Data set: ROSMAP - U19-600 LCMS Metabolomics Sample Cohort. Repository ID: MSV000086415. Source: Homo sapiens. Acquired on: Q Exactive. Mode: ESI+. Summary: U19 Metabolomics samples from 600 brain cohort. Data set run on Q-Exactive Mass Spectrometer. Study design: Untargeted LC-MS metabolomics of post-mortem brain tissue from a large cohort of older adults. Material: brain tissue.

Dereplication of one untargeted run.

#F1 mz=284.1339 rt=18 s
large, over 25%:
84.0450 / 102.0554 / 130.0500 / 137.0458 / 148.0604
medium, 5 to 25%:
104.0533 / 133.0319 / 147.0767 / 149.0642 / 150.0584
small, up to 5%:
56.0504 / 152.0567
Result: The ion is C10H22NO8+. Another ion of the same compound would help confirm this. Estimated probability 0.94.
Peak assignments: 148.0604: C5H10NO4+ | 130.0500: C5H8NO3+ | 102.0554: C4H8NO2+ | 84.0450: C4H6NO+ | 56.0504: C3H6N+

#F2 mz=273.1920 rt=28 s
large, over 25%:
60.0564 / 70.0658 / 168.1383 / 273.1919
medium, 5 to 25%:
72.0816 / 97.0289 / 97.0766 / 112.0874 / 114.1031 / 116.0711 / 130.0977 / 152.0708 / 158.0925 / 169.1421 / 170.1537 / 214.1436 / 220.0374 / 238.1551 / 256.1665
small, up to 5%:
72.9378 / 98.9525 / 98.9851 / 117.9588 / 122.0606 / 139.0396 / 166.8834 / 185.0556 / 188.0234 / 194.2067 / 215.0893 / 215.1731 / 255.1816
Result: C12H25N4O3+; most likely C12H24N4O3 as [M+H]+. No structure assigned. Likely class: Carboxylic acids and derivatives. Estimated probability 0.95.
Peak assignments: 273.1919: C12H25N4O3+ precursor | 256.1665: C12H22N3O3+ | 255.1816: C12H23N4O2+ | 238.1551: C12H20N3O2+ | 214.1436: C11H20NO3+ | 170.1537: C10H20NO+ | 168.1383: C10H18NO+ | 158.0925: C6H12N3O2+ | 139.0396: C7H7O3+ | 130.0977: C5H12N3O+ | 122.0606: C7H8NO+ | 116.0711: C5H10NO2+ | 114.1031: C5H12N3+ | 112.0874: C5H10N3+ | 97.0766: C5H9N2+ | 97.0289: C5H5O2+ | 72.0816: C4H10N+ | 70.0658: C4H8N+

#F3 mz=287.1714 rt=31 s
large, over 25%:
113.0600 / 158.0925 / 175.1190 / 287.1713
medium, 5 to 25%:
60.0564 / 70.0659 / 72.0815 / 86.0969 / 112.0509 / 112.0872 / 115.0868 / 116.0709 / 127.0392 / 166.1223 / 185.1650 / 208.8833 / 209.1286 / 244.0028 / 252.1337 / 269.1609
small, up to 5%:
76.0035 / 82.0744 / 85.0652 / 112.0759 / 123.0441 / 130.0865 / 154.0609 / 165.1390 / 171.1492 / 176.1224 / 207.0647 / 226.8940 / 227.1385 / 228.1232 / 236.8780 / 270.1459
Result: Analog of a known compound (CCCC=CC(=O)NC(CCCNC(=N)N)C(=O)O); mass difference +15.9949, +O. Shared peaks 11, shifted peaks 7. Likely C12H22N4O4, observed as [M+H]+. The formula is firmer than the structure.
Peak assignments: 287.1713: C12H23N4O4+ precursor | 270.1459: C12H20N3O4+ | 269.1609: C12H21N4O3+ | 228.1232: C11H18NO4+ | 227.1385: C11H19N2O3+ | 209.1286: C11H17N2O2+ | 175.1190: C6H15N4O2+ | 166.1223: C10H16NO+ | 158.0925: C6H12N3O2+ | 130.0865: C6H12NO2+ | 116.0709: C5H10NO2+ | 115.0868: C5H11N2O+ | 113.0600: C6H9O2+ | 112.0872: C5H10N3+ | 86.0969: C5H12N+ | 85.0652: C5H9O+ | 72.0815: C4H10N+ | 70.0659: C4H8N+

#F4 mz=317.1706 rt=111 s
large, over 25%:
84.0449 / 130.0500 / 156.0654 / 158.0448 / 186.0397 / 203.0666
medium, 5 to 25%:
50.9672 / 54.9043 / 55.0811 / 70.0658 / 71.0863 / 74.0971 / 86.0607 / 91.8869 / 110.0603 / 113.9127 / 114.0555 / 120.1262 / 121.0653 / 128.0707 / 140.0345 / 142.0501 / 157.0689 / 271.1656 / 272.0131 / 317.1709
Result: C14H25N2O6+; most likely C14H24N2O6 as [M+H]+. No structure assigned. Likely class: Carboxylic acids and derivatives. Estimated probability 0.97.
Chance of each structure for C14H24N2O6 [M+H]+: 0.11 CCCCCC(=O)CC(NC(CCC(N)=O)C(=O)O)C(=O)O (in silico) | 0.89 none of these
Peak assignments: 317.1709: C14H25N2O6+ precursor | 271.1656: C13H23N2O4+ | 203.0666: C7H11N2O5+ | 186.0397: C7H8NO5+ | 158.0448: C6H8NO4+ | 156.0654: C7H10NO3+ | 142.0501: C6H8NO3+ | 140.0345: C6H6NO3+ | 130.0500: C5H8NO3+ | 128.0707: C6H10NO2+ | 121.0653: C8H9O+ | 114.0555: C5H8NO2+ | 110.0603: C6H8NO+ | 86.0607: C4H8NO+ | 84.0449: C4H6NO+ | 74.0971: C4H12N+ | 71.0863: C5H11+ | 70.0658: C4H8N+

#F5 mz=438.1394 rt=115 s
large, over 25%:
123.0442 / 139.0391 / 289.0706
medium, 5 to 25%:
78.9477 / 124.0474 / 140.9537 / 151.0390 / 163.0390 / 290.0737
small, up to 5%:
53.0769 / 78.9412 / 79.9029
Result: C20H24NO10+; most likely C20H20O10 as [M+NH4]+. No structure assigned. Estimated probability 0.96.
Peak assignments: 289.0706: C15H13O6+ | 163.0390: C9H7O3+ | 151.0390: C8H7O3+ | 139.0391: C7H7O3+ | 123.0442: C7H7O2+

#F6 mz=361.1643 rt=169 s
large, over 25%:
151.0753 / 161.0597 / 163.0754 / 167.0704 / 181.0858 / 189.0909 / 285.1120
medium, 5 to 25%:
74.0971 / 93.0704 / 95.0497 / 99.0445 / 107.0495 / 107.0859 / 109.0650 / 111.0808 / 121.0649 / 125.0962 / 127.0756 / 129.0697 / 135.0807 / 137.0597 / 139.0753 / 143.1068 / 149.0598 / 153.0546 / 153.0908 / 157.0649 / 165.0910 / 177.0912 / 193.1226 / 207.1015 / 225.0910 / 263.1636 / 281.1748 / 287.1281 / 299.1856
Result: The ion is C20H25O6+. Estimated probability 1.00.
Peak assignments: 287.1281: C17H19O4+ | 285.1120: C17H17O4+ | 225.0910: C15H13O2+ | 207.1015: C12H15O3+ | 193.1226: C12H17O2+ | 189.0909: C12H13O2+ | 181.0858: C10H13O3+ | 177.0912: C11H13O2+ | 167.0704: C9H11O3+ | 165.0910: C10H13O2+ | 163.0754: C10H11O2+ | 161.0597: C10H9O2+ | 157.0649: C11H9O+ | 153.0908: C9H13O2+ | 153.0546: C8H9O3+ | 151.0753: C9H11O2+ | 149.0598: C9H9O2+ | 143.1068: C8H15O2+ | 139.0753: C8H11O2+ | 137.0597: C8H9O2+ | 135.0807: C9H11O+ | 129.0697: C10H9+ | 127.0756: C7H11O2+ | 125.0962: C8H13O+ | 121.0649: C8H9O+ | 111.0808: C7H11O+ | 109.0650: C7H9O+ | 107.0859: C8H11+ | 107.0495: C7H7O+ | 99.0445: C5H7O2+ | 95.0497: C6H7O+ | 93.0704: C7H9+

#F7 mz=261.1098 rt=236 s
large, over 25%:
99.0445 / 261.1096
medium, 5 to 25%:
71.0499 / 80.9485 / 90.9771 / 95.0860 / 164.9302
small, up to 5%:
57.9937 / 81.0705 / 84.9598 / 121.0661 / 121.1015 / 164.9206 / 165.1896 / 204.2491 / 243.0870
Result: C13H18NaO4+; most likely C13H18O4 as [M+Na]+. No structure assigned. Likely class: Benzene and substituted derivatives. Another ion of the same compound would help confirm this. Estimated probability 0.93.
Peak assignments: 261.1096: C13H18NaO4+ precursor | 121.1015: C9H13+ | 99.0445: C5H7O2+ | 95.0860: C7H11+ | 81.0705: C6H9+ | 71.0499: C4H7O+

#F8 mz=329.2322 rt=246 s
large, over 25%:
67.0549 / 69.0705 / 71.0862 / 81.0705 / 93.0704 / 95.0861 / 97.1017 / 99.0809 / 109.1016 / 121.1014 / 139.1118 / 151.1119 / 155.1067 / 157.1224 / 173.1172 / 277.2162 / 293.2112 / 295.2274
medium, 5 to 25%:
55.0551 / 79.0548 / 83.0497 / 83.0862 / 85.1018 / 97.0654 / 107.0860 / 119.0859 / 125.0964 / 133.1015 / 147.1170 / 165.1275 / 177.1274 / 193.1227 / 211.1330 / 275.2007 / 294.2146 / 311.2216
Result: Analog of FA 18:3;O; mass difference +34.0055, +H2O2. (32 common, 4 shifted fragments) Formula C18H32O5, [M+H]+. The formula is firmer than the structure.
Peak assignments: 311.2216: C18H31O4+ | 165.1275: C11H17O+ | 157.1224: C9H17O2+ | 155.1067: C9H15O2+ | 151.1119: C10H15O+ | 147.1170: C11H15+ | 133.1015: C10H13+ | 125.0964: C8H13O+ | 121.1014: C9H13+ | 119.0859: C9H11+ | 109.1016: C8H13+ | 107.0860: C8H11+ | 99.0809: C6H11O+ | 97.1017: C7H13+ | 97.0654: C6H9O+ | 95.0861: C7H11+ | 93.0704: C7H9+ | 85.1018: C6H13+ | 83.0862: C6H11+ | 83.0497: C5H7O+ | 81.0705: C6H9+ | 79.0548: C6H7+ | 71.0862: C5H11+ | 69.0705: C5H9+ | 67.0549: C5H7+ | 55.0551: C4H7+

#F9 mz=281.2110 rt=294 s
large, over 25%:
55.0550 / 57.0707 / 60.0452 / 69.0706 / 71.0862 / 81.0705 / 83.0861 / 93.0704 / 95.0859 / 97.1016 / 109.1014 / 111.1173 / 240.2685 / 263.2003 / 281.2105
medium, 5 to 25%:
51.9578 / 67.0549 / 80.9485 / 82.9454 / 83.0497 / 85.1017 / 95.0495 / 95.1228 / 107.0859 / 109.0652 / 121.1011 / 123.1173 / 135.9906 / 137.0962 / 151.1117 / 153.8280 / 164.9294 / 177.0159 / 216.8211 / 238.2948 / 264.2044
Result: The ion is C17H29O3+. Estimated probability 1.00.
Peak assignments: 281.2105: C17H29O3+ precursor | 263.2003: C17H27O2+ | 151.1117: C10H15O+ | 137.0962: C9H13O+ | 123.1173: C9H15+ | 121.1011: C9H13+ | 111.1173: C8H15+ | 109.1014: C8H13+ | 109.0652: C7H9O+ | 107.0859: C8H11+ | 97.1016: C7H13+ | 95.0859: C7H11+ | 95.0495: C6H7O+ | 93.0704: C7H9+ | 85.1017: C6H13+ | 83.0861: C6H11+ | 83.0497: C5H7O+ | 81.0705: C6H9+ | 71.0862: C5H11+ | 69.0706: C5H9+ | 67.0549: C5H7+ | 57.0707: C4H9+ | 55.0550: C4H7+

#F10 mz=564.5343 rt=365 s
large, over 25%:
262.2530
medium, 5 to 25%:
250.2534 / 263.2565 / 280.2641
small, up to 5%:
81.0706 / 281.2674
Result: C36H70NO3+; most likely C36H69NO3 as [M+H]+. No structure assigned. Estimated probability 0.95.
Peak assignments: 280.2641: C18H34NO+ | 262.2530: C18H32N+ | 250.2534: C17H32N+ | 81.0706: C6H9+
